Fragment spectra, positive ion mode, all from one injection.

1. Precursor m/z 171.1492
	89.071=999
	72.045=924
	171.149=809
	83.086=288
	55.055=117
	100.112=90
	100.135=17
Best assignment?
Likely formula C9H18N2O ([M+H]+, ion C9H19N2O+). Confidence 0.90. Elutes at 3.8 min.
Ranked candidates for C9H18N2O [M+H]+: 0.28 3-Cyclohexyl-1,1-dimethylurea, CN(C)C(=O)NC1CCCCC1; 0.72 none of these
Assigned peaks: 55.055 = C4H7+; 72.045 = C3H6NO+ (C6H13N lost); 83.086 = C6H11+ (C3H8N2O lost); 89.071 = C3H9N2O+ (C6H10 lost); 100.112 = C6H14N+ (C3H5NO lost); 171.149 = C9H19N2O+ (precursor)

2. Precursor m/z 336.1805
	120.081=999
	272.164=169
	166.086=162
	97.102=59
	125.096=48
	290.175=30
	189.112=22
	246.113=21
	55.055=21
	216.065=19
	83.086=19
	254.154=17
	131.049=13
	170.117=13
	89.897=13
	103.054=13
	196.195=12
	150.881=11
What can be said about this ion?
Likely formula C18H25NO5 ([M+H]+, ion C18H26NO5+). Class: Carboxylic acids and derivatives. Confidence 0.99. Elutes at 3.8 min.
Ranked candidates for C18H25NO5 [M+H]+: 0.21 9-[[(1S)-1-carboxy-2-phenylethyl]amino]-9-oxononanoic acid, O=C(O)CCCCCCCC(=O)NC(Cc1ccccc1)C(=O)O (in silico); 0.79 none of these
Assigned peaks: 97.102 = C7H13+; 120.081 = C8H10N+; 125.096 = C8H13O+; 166.086 = C9H12NO2+; 272.164 = C17H22NO2+ (CH2O2 + H2O lost)

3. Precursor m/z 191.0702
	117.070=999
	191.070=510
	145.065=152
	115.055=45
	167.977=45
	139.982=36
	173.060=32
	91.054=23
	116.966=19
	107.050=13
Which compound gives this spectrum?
Ion formula C11H11O3+; adduct and structure open. Confidence 1.00. Elutes at 3.8 min.
Assigned peaks: 115.055 = C9H7+ (C2H4O3 lost); 117.070 = C9H9+ (C2H2O3 lost); 145.065 = C10H9O+ (CH2O2 lost); 191.070 = C11H11O3+ (precursor)

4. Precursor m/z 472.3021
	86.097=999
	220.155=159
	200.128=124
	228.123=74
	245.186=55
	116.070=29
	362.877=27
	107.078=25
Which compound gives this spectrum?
Ion formula C23H42N3O7+; adduct and structure open. Confidence 0.98. Elutes at 3.8 min.
Assigned peaks: 86.097 = C5H12N+; 200.128 = C10H18NO3+; 220.155 = C10H22NO4+; 228.123 = C11H18NO4+; 245.186 = C12H25N2O3+

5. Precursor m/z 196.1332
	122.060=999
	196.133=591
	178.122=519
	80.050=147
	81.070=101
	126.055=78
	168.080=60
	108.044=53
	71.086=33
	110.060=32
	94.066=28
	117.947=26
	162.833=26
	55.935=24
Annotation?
Ion formula C11H18NO2+; adduct and structure open. Confidence 1.00. Elutes at 3.8 min.
Assigned peaks: 80.050 = C5H6N+; 81.070 = C6H9+; 108.044 = C6H6NO+ (C5H12O lost); 122.060 = C7H8NO+ (C4H10O lost); 126.055 = C6H8NO2+ (C5H10 lost); 178.122 = C11H16NO+ (H2O lost); 196.133 = C11H18NO2+ (precursor)

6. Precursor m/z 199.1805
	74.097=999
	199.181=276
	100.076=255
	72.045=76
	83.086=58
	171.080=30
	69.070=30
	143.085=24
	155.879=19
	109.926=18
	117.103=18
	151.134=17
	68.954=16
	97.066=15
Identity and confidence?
Likely formula C11H22N2O ([M+H]+, ion C11H23N2O+). Class: Organic carbonic acids and derivatives. Confidence 0.95. Elutes at 3.8 min.
Ranked candidates for C11H22N2O [M+H]+: 0.20 3-cyclohexyl-1,1-diethylurea, CCN(CC)C(=O)NC1CCCCC1; 0.80 none of these
Assigned peaks: 72.045 = C3H6NO+; 74.097 = C4H12N+; 83.086 = C6H11+; 100.076 = C5H10NO+ (C6H13N lost); 199.181 = C11H23N2O+ (precursor)

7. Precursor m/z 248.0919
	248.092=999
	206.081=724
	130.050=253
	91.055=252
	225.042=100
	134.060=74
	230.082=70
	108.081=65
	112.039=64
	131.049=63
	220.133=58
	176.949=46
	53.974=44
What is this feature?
Ion formula C13H14NO4+; adduct and structure open. Confidence 0.99. Elutes at 3.9 min.
Assigned peaks: 91.055 = C7H7+; 108.081 = C7H10N+; 112.039 = C5H6NO2+; 130.050 = C5H8NO3+; 131.049 = C9H7O+; 134.060 = C8H8NO+; 206.081 = C11H12NO3+ (C2H2O lost); 230.082 = C13H12NO3+ (H2O lost); 248.092 = C13H14NO4+ (precursor)

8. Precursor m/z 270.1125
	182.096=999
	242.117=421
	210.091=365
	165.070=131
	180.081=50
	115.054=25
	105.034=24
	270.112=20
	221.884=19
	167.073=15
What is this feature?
Likely formula C16H15NO3 ([M+H]+, ion C16H16NO3+). Confidence 0.98. Elutes at 3.9 min.
Assigned peaks: 165.070 = C13H9+; 180.081 = C13H10N+ (C3H6O3 lost); 182.096 = C13H12N+ (C3H4O3 lost); 210.091 = C14H12NO+ (C2H4O2 lost); 242.117 = C15H16NO2+ (CO lost); 270.112 = C16H16NO3+ (precursor)

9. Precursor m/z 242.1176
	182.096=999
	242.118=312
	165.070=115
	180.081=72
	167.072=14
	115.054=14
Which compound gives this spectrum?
Likely formula C15H15NO2 ([M+H]+, ion C15H16NO2+). Confidence 0.97. Elutes at 3.9 min.
Assigned peaks: 165.070 = C13H9+ (C2H7NO2 lost); 180.081 = C13H10N+ (C2H6O2 lost); 182.096 = C13H12N+ (C2H4O2 lost); 242.118 = C15H16NO2+ (precursor)

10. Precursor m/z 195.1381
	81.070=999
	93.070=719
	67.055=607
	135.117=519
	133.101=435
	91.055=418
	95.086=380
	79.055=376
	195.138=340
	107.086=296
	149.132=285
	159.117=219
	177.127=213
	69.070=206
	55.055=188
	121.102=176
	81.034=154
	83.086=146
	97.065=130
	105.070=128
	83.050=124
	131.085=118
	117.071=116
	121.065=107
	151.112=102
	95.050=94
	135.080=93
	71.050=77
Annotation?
Ion formula C12H19O2+; adduct and structure open. Confidence 1.00. Elutes at 3.9 min.
Assigned peaks: 55.055 = C4H7+; 67.055 = C5H7+; 69.070 = C5H9+; 71.050 = C4H7O+; 79.055 = C6H7+; 81.034 = C5H5O+; 81.070 = C6H9+; 83.050 = C5H7O+; 83.086 = C6H11+; 91.055 = C7H7+; 93.070 = C7H9+; 95.050 = C6H7O+; 95.086 = C7H11+; 97.065 = C6H9O+ (C6H10O lost); 105.070 = C8H9+ (C4H10O2 lost); 107.086 = C8H11+ (C4H8O2 lost); 117.071 = C9H9+ (C3H10O2 lost); 121.065 = C8H9O+ (C4H10O lost); 121.102 = C9H13+ (C3H6O2 lost); 131.085 = C10H11+ (C2H8O2 lost); 133.101 = C10H13+ (C2H6O2 lost); 135.080 = C9H11O+ (C3H8O lost); 135.117 = C10H15+ (C2H4O2 lost); 149.132 = C11H17+ (CH2O2 lost); 151.112 = C10H15O+ (C2H4O lost); 159.117 = C12H15+ (2 H2O lost); 177.127 = C12H17O+ (H2O lost); 195.138 = C12H19O2+ (precursor)

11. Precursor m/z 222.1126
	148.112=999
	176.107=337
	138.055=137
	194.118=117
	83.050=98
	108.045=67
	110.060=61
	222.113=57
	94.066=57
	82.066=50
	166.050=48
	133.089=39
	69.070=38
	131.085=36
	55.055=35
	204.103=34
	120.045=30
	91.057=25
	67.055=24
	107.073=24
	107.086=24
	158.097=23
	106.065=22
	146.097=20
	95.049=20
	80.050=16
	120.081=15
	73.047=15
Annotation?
Likely formula C12H15NO3 ([M+H]+, ion C12H16NO3+). Confidence 0.93. Elutes at 4.0 min.
Ranked candidates for C12H15NO3 [M+H]+: 0.21 CCC(C)C1C(=O)OCc2ccc(C=O)n21; 0.12 CC(C)CC1C(=O)OCc2ccc(C=O)n21; 0.03 Cc1ccc(C=O)n1C1C(=O)OC(C)C1C (in silico); 0.64 none of these
Assigned peaks: 82.066 = C5H8N+; 83.050 = C5H7O+; 94.066 = C6H8N+; 108.045 = C6H6NO+; 110.060 = C6H8NO+; 138.055 = C7H8NO2+ (C5H8O lost); 148.112 = C10H14N+ (C2H2O3 lost); 166.050 = C8H8NO3+ (C4H8 lost); 176.107 = C11H14NO+ (CH2O2 lost); 194.118 = C11H16NO2+ (CO lost); 222.113 = C12H16NO3+ (precursor)

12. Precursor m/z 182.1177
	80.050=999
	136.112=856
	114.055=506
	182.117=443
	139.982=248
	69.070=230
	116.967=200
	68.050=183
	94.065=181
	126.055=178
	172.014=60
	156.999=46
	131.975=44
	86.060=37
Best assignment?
Ion formula C10H16NO2+; adduct and structure open. Class: Carboxylic acids and derivatives. May be an in-source fragment. Confidence 1.00. Elutes at 4.0 min.
Assigned peaks: 68.050 = C4H6N+; 69.070 = C5H9+; 80.050 = C5H6N+; 94.065 = C6H8N+ (C4H8O2 lost); 114.055 = C5H8NO2+ (C5H8 lost); 126.055 = C6H8NO2+ (C4H8 lost); 136.112 = C9H14N+ (CH2O2 lost); 182.117 = C10H16NO2+ (precursor)

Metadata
Organisms in the study include: Botrytis cinerea, Bacillus subtilis
MS platform: Q Exactive HF
Preparation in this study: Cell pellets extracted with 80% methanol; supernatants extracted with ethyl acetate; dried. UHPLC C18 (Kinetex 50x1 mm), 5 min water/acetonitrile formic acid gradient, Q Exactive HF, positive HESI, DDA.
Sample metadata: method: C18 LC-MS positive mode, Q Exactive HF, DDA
Data set: Botrytis-Bacillus - Interaction
Repository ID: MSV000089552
